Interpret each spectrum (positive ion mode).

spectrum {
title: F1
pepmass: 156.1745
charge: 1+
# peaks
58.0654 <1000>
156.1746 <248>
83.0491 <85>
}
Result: Composition C10H22N+; not identified further. Estimated probability 0.99. Retention 5.6 min.
Peak formulas, by exact mass: 58.0654 C3H8N+ (loss of C7H14); 156.1746 C10H22N+ precursor

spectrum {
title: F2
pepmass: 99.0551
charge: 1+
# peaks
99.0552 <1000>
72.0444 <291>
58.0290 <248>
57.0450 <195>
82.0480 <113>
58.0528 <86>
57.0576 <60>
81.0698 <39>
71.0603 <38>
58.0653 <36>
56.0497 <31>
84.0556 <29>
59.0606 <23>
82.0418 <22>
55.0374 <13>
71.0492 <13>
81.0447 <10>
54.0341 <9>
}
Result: Composition C4H7N2O+; not identified further. Estimated probability 1.00. Retention 6.2 min.
Peak formulas, by exact mass: 56.0497 C3H6N+ (loss of HNCO); 57.0450 C2H5N2+ (loss of C2H2O); 58.0290 C2H4NO+ (loss of C2H3N); 71.0603 C3H7N2+ (loss of CO); 72.0444 C3H6NO+ (loss of HCN); 99.0552 C4H7N2O+ precursor

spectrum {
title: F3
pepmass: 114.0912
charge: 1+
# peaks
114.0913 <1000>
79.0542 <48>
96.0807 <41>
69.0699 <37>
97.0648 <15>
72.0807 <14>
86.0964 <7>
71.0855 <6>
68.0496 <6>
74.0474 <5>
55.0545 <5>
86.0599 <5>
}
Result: Composition C6H12NO+; not identified further. Estimated probability 1.00. Retention 6.4 min.
Peak formulas, by exact mass: 55.0545 C4H7+ (loss of C2H5NO); 68.0496 C4H6N+ (loss of C2H6O); 69.0699 C5H9+ (loss of CH3NO); 71.0855 C5H11+ (loss of HNCO); 72.0807 C4H10N+ (loss of C2H2O); 79.0542 C6H7+ (loss of H2O + NH3); 86.0599 C4H8NO+ (loss of C2H4); 86.0964 C5H12N+ (loss of CO); 96.0807 C6H10N+ (loss of H2O); 97.0648 C6H9O+ (loss of NH3); 114.0913 C6H12NO+ precursor

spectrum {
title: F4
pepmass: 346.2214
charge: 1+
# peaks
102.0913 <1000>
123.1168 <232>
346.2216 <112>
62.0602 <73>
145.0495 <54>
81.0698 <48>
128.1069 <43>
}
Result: Composition C17H32NO6+; not identified further. Estimated probability 0.99. Retention 7.0 min.
Peak formulas, by exact mass: 62.0602 C2H8NO+; 81.0698 C6H9+; 102.0913 C5H12NO+; 123.1168 C9H15+; 128.1069 C7H14NO+; 145.0495 C6H9O4+; 346.2216 C17H32NO6+ precursor

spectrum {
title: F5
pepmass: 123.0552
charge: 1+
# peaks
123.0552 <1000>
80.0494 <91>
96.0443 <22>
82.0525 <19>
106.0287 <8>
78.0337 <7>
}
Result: Composition C6H7N2O+; not identified further. Class: Pyridines and derivatives. Estimated probability 1.00. Retention 8.1 min.
Peak formulas, by exact mass: 78.0337 C5H4N+ (loss of CH3NO); 80.0494 C5H6N+ (loss of HNCO); 96.0443 C5H6NO+ (loss of HCN); 106.0287 C6H4NO+ (loss of NH3); 123.0552 C6H7N2O+ precursor

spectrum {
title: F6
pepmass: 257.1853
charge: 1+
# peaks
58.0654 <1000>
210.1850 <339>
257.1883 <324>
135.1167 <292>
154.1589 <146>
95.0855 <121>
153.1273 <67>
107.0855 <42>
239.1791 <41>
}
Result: Best ion formula, uncertain: C13H25N2O3+. Estimated probability 0.83. Retention 8.2 min.
Peak formulas, by exact mass: 58.0654 C3H8N+; 95.0855 C7H11+; 107.0855 C8H11+; 135.1167 C10H15+; 153.1273 C10H17O+; 154.1589 C10H20N+; 257.1883 C13H25N2O3+ precursor

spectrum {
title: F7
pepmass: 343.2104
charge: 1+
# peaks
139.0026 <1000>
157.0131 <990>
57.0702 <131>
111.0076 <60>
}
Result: Composition C18H31O6+; not identified further. Class: Carboxylic acids and derivatives. Estimated probability 1.00. Retention 8.5 min.
Peak formulas, by exact mass: 57.0702 C4H9+; 111.0076 C5H3O3+; 157.0131 C6H5O5+

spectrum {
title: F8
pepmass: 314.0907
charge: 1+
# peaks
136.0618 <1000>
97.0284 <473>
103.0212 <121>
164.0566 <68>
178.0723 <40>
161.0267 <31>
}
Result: 5'-Deoxy-5'-(methylsulfinyl)adenosine, C11H15N5O4S, [M+H]+, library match (level 2). SMILES CS(=O)CC1OC(n2cnc3c(N)ncnc32)C(O)C1O. (Nucleosides, nucleotides, and analogues / 5'-deoxyribonucleosides). Retention 8.6 min.
Peak formulas, by exact mass: 97.0284 C5H5O2+; 136.0618 C5H6N5+ protonated adenine; 164.0566 C6H6N5O+; 178.0723 C7H8N5O+

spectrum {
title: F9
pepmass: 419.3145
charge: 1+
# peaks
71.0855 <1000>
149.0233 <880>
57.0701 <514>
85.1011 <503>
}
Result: Formula only (level 4): ion C26H43O4+; adduct uncertain. Retention 8.7 min.
Peak formulas, by exact mass: 57.0701 C4H9+; 71.0855 C5H11+; 85.1011 C6H13+; 149.0233 C8H5O3+

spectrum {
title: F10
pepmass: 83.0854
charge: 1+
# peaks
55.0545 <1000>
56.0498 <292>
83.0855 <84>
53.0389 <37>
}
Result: Composition C6H11+; not identified further. Estimated probability 0.99. Retention 8.7 min.
Peak formulas, by exact mass: 55.0545 C4H7+ (loss of C2H4); 83.0855 C6H11+ precursor

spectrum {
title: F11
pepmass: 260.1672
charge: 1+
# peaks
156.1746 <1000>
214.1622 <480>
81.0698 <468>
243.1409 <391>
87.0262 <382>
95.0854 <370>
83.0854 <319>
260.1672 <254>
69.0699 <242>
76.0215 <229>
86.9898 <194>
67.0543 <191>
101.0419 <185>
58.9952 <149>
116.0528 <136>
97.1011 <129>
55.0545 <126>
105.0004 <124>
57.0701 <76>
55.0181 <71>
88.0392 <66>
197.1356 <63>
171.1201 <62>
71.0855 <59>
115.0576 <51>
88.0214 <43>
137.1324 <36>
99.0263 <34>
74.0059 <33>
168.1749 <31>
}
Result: Composition C13H26NO2S+; not identified further. Class: Carboxylic acids and derivatives. Estimated probability 1.00. Retention 8.9 min.
Peak formulas, by exact mass: 55.0181 C3H3O+; 55.0545 C4H7+; 57.0701 C4H9+; 58.9952 C2H3S+; 67.0543 C5H7+; 69.0699 C5H9+; 71.0855 C5H11+; 76.0215 C2H6NS+; 81.0698 C6H9+; 83.0854 C6H11+; 86.9898 C3H3OS+; 87.0262 C4H7S+; 88.0214 C3H6NS+; 88.0392 C3H6NO2+; 95.0854 C7H11+; 97.1011 C7H13+; 101.0419 C5H9S+; 105.0004 C3H5O2S+; 115.0576 C6H11S+; 116.0528 C5H10NS+; 156.1746 C10H22N+; 171.1201 C10H19S+ (loss of C3H7NO2); 197.1356 C12H21S+ (loss of CH5NO2); 214.1622 C12H24NS+ (loss of CH2O2); 243.1409 C13H23O2S+ (loss of NH3); 260.1672 C13H26NO2S+ precursor

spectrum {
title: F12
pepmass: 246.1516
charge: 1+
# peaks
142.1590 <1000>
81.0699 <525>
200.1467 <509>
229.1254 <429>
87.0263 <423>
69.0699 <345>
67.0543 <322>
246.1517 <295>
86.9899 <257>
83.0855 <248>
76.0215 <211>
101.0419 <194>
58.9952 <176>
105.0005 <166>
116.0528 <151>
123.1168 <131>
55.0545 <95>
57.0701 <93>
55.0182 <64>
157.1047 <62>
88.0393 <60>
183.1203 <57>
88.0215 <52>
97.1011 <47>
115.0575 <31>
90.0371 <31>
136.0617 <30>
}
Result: Composition C12H24NO2S+; not identified further. Class: Carboxylic acids and derivatives. Estimated probability 1.00. Retention 8.9 min.
Peak formulas, by exact mass: 55.0182 C3H3O+; 55.0545 C4H7+; 57.0701 C4H9+; 58.9952 C2H3S+; 67.0543 C5H7+; 69.0699 C5H9+; 76.0215 C2H6NS+; 81.0699 C6H9+; 83.0855 C6H11+; 86.9899 C3H3OS+; 87.0263 C4H7S+; 88.0215 C3H6NS+; 88.0393 C3H6NO2+; 97.1011 C7H13+; 101.0419 C5H9S+; 105.0005 C3H5O2S+; 116.0528 C5H10NS+; 123.1168 C9H15+; 142.1590 C9H20N+; 157.1047 C9H17S+ (loss of C3H7NO2); 183.1203 C11H19S+ (loss of CH5NO2); 200.1467 C11H22NS+ (loss of CH2O2); 229.1254 C12H21O2S+ (loss of NH3); 246.1517 C12H24NO2S+ precursor

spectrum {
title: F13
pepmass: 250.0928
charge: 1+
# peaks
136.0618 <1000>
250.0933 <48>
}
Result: Composition C10H12N5O3+; not identified further. Estimated probability 1.00. Retention 8.9 min.
Peak formulas, by exact mass: 136.0618 C5H6N5+; 250.0933 C10H12N5O3+ precursor
Possible structures (probability): Adenosine, Nc1ncnc2c1ncn2C1OC(CO)C(O)C1O as [M+H-H2O]+ 0.30; Nc1ncnc2c1ncn2C1OC(CO)=CC1O as [M+H]+ 0.07; 5-(6-aminopurin-9-yl)-3-hydroxyoxolane-2-carbaldehyde, Nc1ncnc2c1ncn2C1CC(O)C(C=O)O1 as [M+H]+ 0.05; not listed 0.58

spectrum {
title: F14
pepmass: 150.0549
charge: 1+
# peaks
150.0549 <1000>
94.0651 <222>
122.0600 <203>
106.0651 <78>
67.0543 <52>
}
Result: Composition C8H8NO2+; not identified further. Class: Pyridines and derivatives. Estimated probability 1.00. Retention 9.0 min.
Peak formulas, by exact mass: 67.0543 C5H7+ (loss of C3HNO2); 94.0651 C6H8N+ (loss of C2O2); 106.0651 C7H8N+ (loss of CO2); 122.0600 C7H8NO+ (loss of CO); 150.0549 C8H8NO2+ precursor

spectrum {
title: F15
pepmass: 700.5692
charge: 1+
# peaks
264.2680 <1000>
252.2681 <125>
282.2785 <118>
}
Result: HexCer 18:1;O2/16:0, C40H77NO8, [M+H]+; hexosylceramide by its class-specific fragments. Double-bond positions are not determined. Retention 9.0 min.
Peak formulas, by exact mass: 252.2681 C17H34N+; 264.2680 C18H34N+; 282.2785 C18H36NO+

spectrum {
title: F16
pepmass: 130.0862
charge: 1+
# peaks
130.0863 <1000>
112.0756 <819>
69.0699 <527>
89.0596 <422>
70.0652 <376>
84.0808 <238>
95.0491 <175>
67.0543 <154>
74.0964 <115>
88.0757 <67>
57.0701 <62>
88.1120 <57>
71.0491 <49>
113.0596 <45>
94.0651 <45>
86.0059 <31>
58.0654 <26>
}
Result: Level 3: related to the [M+H]+ ion of Mevalolactone, CC1(O)CCOC(=O)C1, with +HN -O (-0.9840 Da). That gives C6H11NO2 ([M+H]+). Suggests O replaced by NH (such as acid to amide). The formula is firmer than the structure. Retention 9.1 min.
Peak formulas, by exact mass: 57.0701 C4H9+ (loss of C2H3NO2); 58.0654 C3H8N+ (loss of C3H4O2); 67.0543 C5H7+ (loss of CH5NO2); 69.0699 C5H9+ (loss of CH3NO2); 70.0652 C4H8N+ (loss of C2H4O2); 71.0491 C4H7O+ (loss of C2H5NO); 74.0964 C4H12N+ (loss of C2O2); 88.0757 C4H10NO+ (loss of C2H2O); 89.0596 C4H9O2+ (loss of C2H3N); 94.0651 C6H8N+ (loss of 2 H2O); 95.0491 C6H7O+ (loss of H2O + NH3); 112.0756 C6H10NO+ (loss of H2O); 113.0596 C6H9O2+ (loss of NH3); 130.0863 C6H12NO2+ precursor

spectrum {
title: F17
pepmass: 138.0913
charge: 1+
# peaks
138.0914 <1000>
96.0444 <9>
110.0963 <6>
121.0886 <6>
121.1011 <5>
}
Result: Composition C8H12NO+; not identified further. Estimated probability 0.94. Retention 9.1 min.
Peak formulas, by exact mass: 96.0444 C5H6NO+ (loss of C3H6); 110.0963 C7H12N+ (loss of CO); 121.0886 C8H11N+•; 138.0914 C8H12NO+ precursor

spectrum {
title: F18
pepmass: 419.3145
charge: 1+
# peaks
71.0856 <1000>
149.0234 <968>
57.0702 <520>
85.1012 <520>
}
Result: Formula only (level 4): ion C26H43O4+; adduct uncertain. Retention 9.1 min.
Peak formulas, by exact mass: 57.0702 C4H9+; 71.0856 C5H11+; 85.1012 C6H13+; 149.0234 C8H5O3+

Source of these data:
Source: Mus musculus
MS platform: Thermo Exactive Plus Orbitrap
Genotype: wild type
Material: bone marrow-derived macrophages
Treatment: cystine starvation plus LPS
Method: HILIC, positive mode
Time: 9 h
This injection: chromatography: HILIC; XBridge BEH Amide (150 x 2.1mm, 2.5um)
Title: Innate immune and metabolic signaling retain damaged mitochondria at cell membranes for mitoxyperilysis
